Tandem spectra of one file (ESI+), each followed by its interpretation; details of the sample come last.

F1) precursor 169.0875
82.0080 8
94.0434 7
95.0542 10
107.0499 100 C7H7O+ (loss of C2H6O2)
108.0538 11
123.0814 13 C8H11O+ (loss of CH2O2)
128.0636 7
142.0806 6
144.0854 6
151.0073 6
154.0670 23
155.0723 18 C8H11O3+ (loss of CH2)
167.0743 10
Which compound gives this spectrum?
Likely formula C9H12O3 ([M+H]+, ion C9H13O3+). tR 2.9 min.

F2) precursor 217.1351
105.0690 10
120.0831 38 C8H10N+ (loss of C5H7NO)
128.0628 11
129.0710 14 C10H9+ (loss of C3H8N2O)
130.0679 16 C9H8N+ (loss of C4H9NO)
143.0844 13
144.0814 41 C10H10N+ (loss of C3H7NO)
146.0993 20 C10H12N+ (loss of C3H5NO)
154.0670 12 C11H8N+ (loss of C2H9NO)
155.0748 35
158.0977 18 C11H12N+ (loss of C2H5NO)
159.1063 9
170.0983 100 C12H12N+ (loss of CH5NO)
171.1009 24
Which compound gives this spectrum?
Likely formula C13H16N2O ([M+H]+, ion C13H17N2O+). tR 2.9 min.

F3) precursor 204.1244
69.0724 8
86.0977 100 C5H12N+
87.1022 8
96.0827 5 C6H10N+
104.0621 5
109.0651 11 C7H9O+ (loss of C2H9NO3)
110.9782 8
123.0812 7 C8H11O+ (loss of CH7NO3)
158.1191 21 C8H16NO2+ (loss of CH2O2)
159.0139 8
188.0404 7
Identity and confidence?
The ion is C9H18NO4+. tR 3.0 min.

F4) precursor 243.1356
84.0457 100 C4H6NO+
85.0491 6
86.0978 75 C5H12N+
87.1003 8
132.1045 17 C6H14NO2+
177.0224 5
197.1303 8 C10H17N2O2+ (loss of CH2O2)
Which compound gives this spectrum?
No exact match. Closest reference: Pro-ile, CCC(C)C(NC(=O)C1CCCN1)C(=O)O ([M+H]+ 229.1547), shifted by +13.9793 (+O -H2). That gives C11H18N2O4 ([M+H]+). The scaffold is a hypothesis. tR 3.0 min.

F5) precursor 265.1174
70.0674 18 C4H8N+
93.0689 10
103.0560 21 C8H7+
110.0695 10
116.0709 23 C5H10NO2+
119.0860 9 C9H11+
120.0823 100 C8H10N+
123.0808 10
159.0124 12
164.1089 16 C10H14NO+
177.0252 10
192.9966 10
195.0363 18
230.1527 10
What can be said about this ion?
The ion is C11H18N2NaO4+. Another ion of the same compound would help confirm this. tR 3.0 min.

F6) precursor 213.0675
140.0509 30 C10H6N+ (loss of C2H3NO2)
141.0544 5
167.0619 98 C11H7N2+ (loss of CH2O2)
168.0656 9
185.0726 100 C11H9N2O+ (loss of CO)
186.0760 12
195.0557 3
Identity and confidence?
Likely formula C12H8N2O2 ([M+H]+, ion C12H9N2O2+). tR 3.0 min.
Ranked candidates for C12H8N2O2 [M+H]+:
  9H-pyrido[3,4-b]indole-3-carboxylic acid, O=C(O)c1cc2c(cn1)[nH]c1ccccc12, p=0.24
  1,6-Phenazinediol, O=c1cccc2[nH]c3c(O)cccc3nc1-2, p=0.05
  none of these, p=0.71

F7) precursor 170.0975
115.0553 10 C9H7+ (loss of C3H5N)
123.0816 7
128.0632 43
130.0668 19 C9H8N+ (loss of C3H4)
143.0731 9
144.0825 12 C10H10N+ (loss of C2H2)
152.0622 8
153.0708 11 C12H9+ (loss of NH3)
154.0673 100 C11H8N+ (loss of CH4)
155.0727 73
156.0793 11
167.0746 28
168.0824 55
170.0982 29 C12H12N+ precursor
Which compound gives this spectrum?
The ion is C12H12N+. tR 3.1 min.

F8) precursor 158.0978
115.0563 11 C9H7+ (loss of C2H5N)
116.0621 4
117.0589 9
118.0661 4 C8H8N+ (loss of C3H4)
128.0512 11 C9H6N+ (loss of C2H6)
129.0700 4 C10H9+ (loss of CH3N)
130.0666 7 C9H8N+ (loss of C2H4)
141.0723 3
142.0653 11 C10H8N+ (loss of CH4)
143.0740 100
144.0777 17
156.0807 5
158.0972 17 C11H12N+ precursor
What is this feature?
The ion is C11H12N+. Possibly formed in the source. tR 3.1 min.

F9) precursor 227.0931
97.0671 8 C6H9O+
103.0554 6 C8H7+
109.0657 6 C7H9O+
123.0825 5 C8H11O+
137.0237 5 C7H5O3+ (loss of C4H10O2)
140.0475 28
153.0562 12 C8H9O3+ (loss of C3H6O2)
167.0711 8 C9H11O3+ (loss of C2H4O2)
171.0664 7 C8H11O4+ (loss of C3H4O)
179.0745 7
181.0504 100 C9H9O4+ (loss of C2H6O)
181.0878 6 C10H13O3+ (loss of CH2O2)
182.0564 6
183.0930 42
Identity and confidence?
Likely formula C11H14O5 ([M+H]+, ion C11H15O5+). Likely class: Organooxygen compounds. tR 3.1 min.
Ranked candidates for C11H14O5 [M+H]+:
  COc1cc(C(=O)CCO)cc(OC)c1O, p=0.49
  3-hydroxy-1-(3-hydroxy-4,5-dimethoxyphenyl)propan-1-one, COc1cc(C(=O)CCO)cc(O)c1OC, p=0.04
  none of these, p=0.47

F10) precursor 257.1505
70.0670 34 C4H8N+
72.0819 46 C4H10N+
103.0536 8 C8H7+
114.0919 57 C6H12NO+
116.0723 100 C5H10NO2+
121.0641 14
133.0778 7 C8H9N2+
152.0721 10 C8H10NO2+
158.0712 8
167.0708 7 C9H11O3+ (loss of C3H10N2O)
188.0837 21
194.0826 22 C10H12NO3+ (loss of C2H9NO)
214.0622 23
232.0748 10
What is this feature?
Likely formula C12H20N2O4 ([M+H]+, ion C12H21N2O4+). tR 3.1 min.
Ranked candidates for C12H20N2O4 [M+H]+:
  CC(=O)NC(C(=O)N1CCCC1C(=O)O)C(C)C, p=0.18
  none of these, p=0.82

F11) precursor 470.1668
130.0669 65 C9H8N+
131.0694 18
137.0618 9 C8H9O2+
144.0823 23 C10H10N+
167.0712 10 C9H11O3+
172.0777 100 C11H10NO+
176.0721 45 C10H10NO2+
192.0346 6
218.0818 14 C12H12NO3+
244.0992 11 C14H14NO3+
254.0824 6 C15H12NO3+
272.0927 7 C15H14NO4+
276.1302 12
380.1351 8
Identity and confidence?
Likely formula C21H27NO11 ([M+H]+, ion C21H28NO11+). tR 3.2 min.
Ranked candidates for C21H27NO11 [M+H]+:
  O=C(Cc1cn(C2OC(CO)C(O)C2O)c2ccccc12)OCC1OC(O)C(O)C(O)C1O (in silico), p=0.09
  O=C(O)Cc1cn(C2OCC(O)C(O)C2OC2OC(CO)C(O)C(O)C2O)c2ccccc12, p=0.04
  O=C(Cc1cn(C2OC(CO)C(O)C2O)c2ccccc12)OC1OC(CO)C(O)C(O)C1O (in silico), p=0.03
  none of these, p=0.84

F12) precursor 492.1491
130.0680 9
136.0731 12 C6H11NNaO+
137.0628 13
147.0440 9
175.0736 8 C9H12NaO2+
177.0541 21 C8H10NaO3+
198.1183 8
205.0488 95 C9H10NaO4+
206.0508 8
266.0797 25 C14H13NNaO3+
267.0836 12
279.1279 12
360.1016 8
492.1496 100 C21H27NNaO11+ precursor
Annotation?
Likely formula C21H27NO11 ([M+Na]+, ion C21H27NNaO11+). Another ion of the same compound would help confirm this. tR 3.2 min.

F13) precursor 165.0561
65.0402 8 C5H5+
91.0555 100 C7H7+ (loss of C2H2O3)
92.0588 10
95.0497 3
119.0504 89 C8H7O+ (loss of CH2O2)
120.0537 11
147.0455 51 C9H7O2+ (loss of H2O)
148.0479 6
What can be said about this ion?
The ion is C9H9O3+. tR 3.2 min.

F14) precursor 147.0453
65.0400 17 C5H5+ (loss of C4H2O2)
91.0557 100 C7H7+ (loss of C2O2)
92.0590 6
119.0508 28 C8H7O+ (loss of CO)
129.0471 4
147.0463 5 C9H7O2+ precursor
Which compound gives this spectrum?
The ion is C9H7O2+. Co-elutes with F13, which gives this ion as a fragment: possibly formed in the source. tR 3.3 min.

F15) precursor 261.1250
97.0668 3
109.0677 3
123.0824 4
186.0927 10 C12H12NO+ (loss of C2H5NO2)
186.1179 6
201.1041 14 C12H13N2O+ (loss of C2H4O2)
214.1139 4
215.1177 9 C13H15N2O+ (loss of CH2O2)
229.0982 25 C13H13N2O2+ (loss of CH4O)
230.1036 4
243.1137 68 C14H15N2O2+ (loss of H2O)
244.1221 100
245.1242 13
261.1254 17 C14H17N2O3+ precursor
What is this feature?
Likely formula C14H16N2O3 ([M+H]+, ion C14H17N2O3+). tR 3.3 min.

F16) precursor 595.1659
295.0621 36 C17H11O5+
307.0623 32 C18H11O5+
325.0721 100 C18H13O6+
337.0724 82 C19H13O6+
349.0715 38
355.0830 54 C19H15O7+
379.0828 94
391.0828 47
403.0820 40
409.0924 65
421.0924 54
427.1033 50 C22H19O9+
439.1037 53
457.1138 87 C23H21O10+
Annotation?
Vicenin 2, C27H30O15, [M+H]+, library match (level 2). SMILES O=c1cc(-c2ccc(O)cc2)oc2c(C3OC(CO)C(O)C(O)C3O)c(O)c(C3OC(CO)C(O)C(O)C3O)c(O)c12 Ambiguous: 5,7-dihydroxy-3-(4-hydroxyphenyl)-6,8-bis[3,4,5-trihydroxy-6-(hydroxymethyl)oxan-2-yl]chromen-4-one (O=c1c(-c2ccc(O)cc2)coc2c(C3OC(CO)C(O)C(O)C3O)c(O)c(C3OC(CO)C(O)C(O)C3O)c(O)c12) fits too. tR 3.4 min.

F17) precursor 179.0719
79.0563 6
89.0394 10
91.0561 16 C7H7+ (loss of C3H4O3)
94.0425 19
105.0719 6 C8H9+ (loss of C2H2O3)
122.0372 39
123.0438 6 C7H7O2+ (loss of C3H4O)
136.0543 6
137.0611 100 C8H9O2+ (loss of C2H2O)
138.0634 16
145.0290 5
147.0814 4
164.0489 7
179.0693 11
Which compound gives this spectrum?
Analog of Cantharidin (CC12C(=O)OC(=O)C1(C)C1CCC2O1); mass difference -18.0106, -H2O. That gives C10H11O3+. The link is tentative. tR 3.4 min.

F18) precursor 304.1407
98.0993 12
100.0413 8 C4H6NO2+
114.0545 7 C5H8NO2+
128.1086 7 C7H14NO+
137.0612 11 C8H9O2+
143.1190 7
144.1037 30 C7H14NO2+
156.1034 99 C8H14NO2+
157.1096 37
180.1051 7 C10H14NO2+
212.1275 8
230.1404 100 C11H20NO4+ (loss of C2H2O3)
231.1446 11
258.1342 46 C12H20NO5+ (loss of CH2O2)
Which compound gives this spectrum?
The ion is C13H22NO7+. tR 3.4 min.

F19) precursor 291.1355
199.1247 9 C13H15N2+ (loss of C2H4O4)
200.1315 6
227.1197 8 C14H15N2O+ (loss of CH2O2 + H2O)
228.1275 12
231.1139 27 C13H15N2O2+ (loss of C2H4O2)
243.1133 13 C14H15N2O2+ (loss of CH4O2)
244.1203 4
255.1141 9 C15H15N2O2+ (loss of 2 H2O)
259.1090 27 C14H15N2O3+ (loss of CH4O)
260.1135 4
273.1259 18 C15H17N2O3+ (loss of H2O)
274.1329 100
275.1360 13
291.1350 17 C15H19N2O4+ precursor
Annotation?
Likely formula C15H18N2O4 ([M+H]+, ion C15H19N2O4+). tR 3.4 min.
Ranked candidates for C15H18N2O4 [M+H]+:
  COc1ccc(-c2c(C)n([O-])c(C)c(C)[n+]2=O)cc1OC, p=0.45
  none of these, p=0.55

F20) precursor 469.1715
95.0520 18
123.0452 44 C7H7O2+
137.0603 25 C8H9O2+
138.0561 16
155.0726 87 C8H11O3+
165.0556 18 C9H9O3+
167.0732 23 C9H11O3+
177.0589 30
180.0808 20
181.0505 29 C9H9O4+
183.0675 100 C9H11O4+
193.0521 13 C10H9O4+
208.0749 15
209.0820 23 C11H13O4+
Identity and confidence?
Likely formula C22H28O11 ([M+H]+, ion C22H29O11+). tR 3.4 min.
Ranked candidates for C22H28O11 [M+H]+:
  COc1cc(C(=O)C(CO)Oc2c(OC)cc(C(O)C(O)CO)cc2OC)cc(OC)c1O (in silico), p=0.13
  none of these, p=0.87

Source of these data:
Organism: Zea mays
MS platform: maXis
Study design: Corn silage samples were collected before and after ensiling (fermentation) for a foodomics metabolomics profile. The design supports comparing pre-fermentation and post-fermentation silage.
Preparation in this study: Foodomics extraction protocol for silage samples; LC-MS on a maXis QTOF instrument.
Sample metadata: material: corn silage; treatment: after ensiling
Dataset: Corn silage samples 2017-2018
Tags: silage, fermented
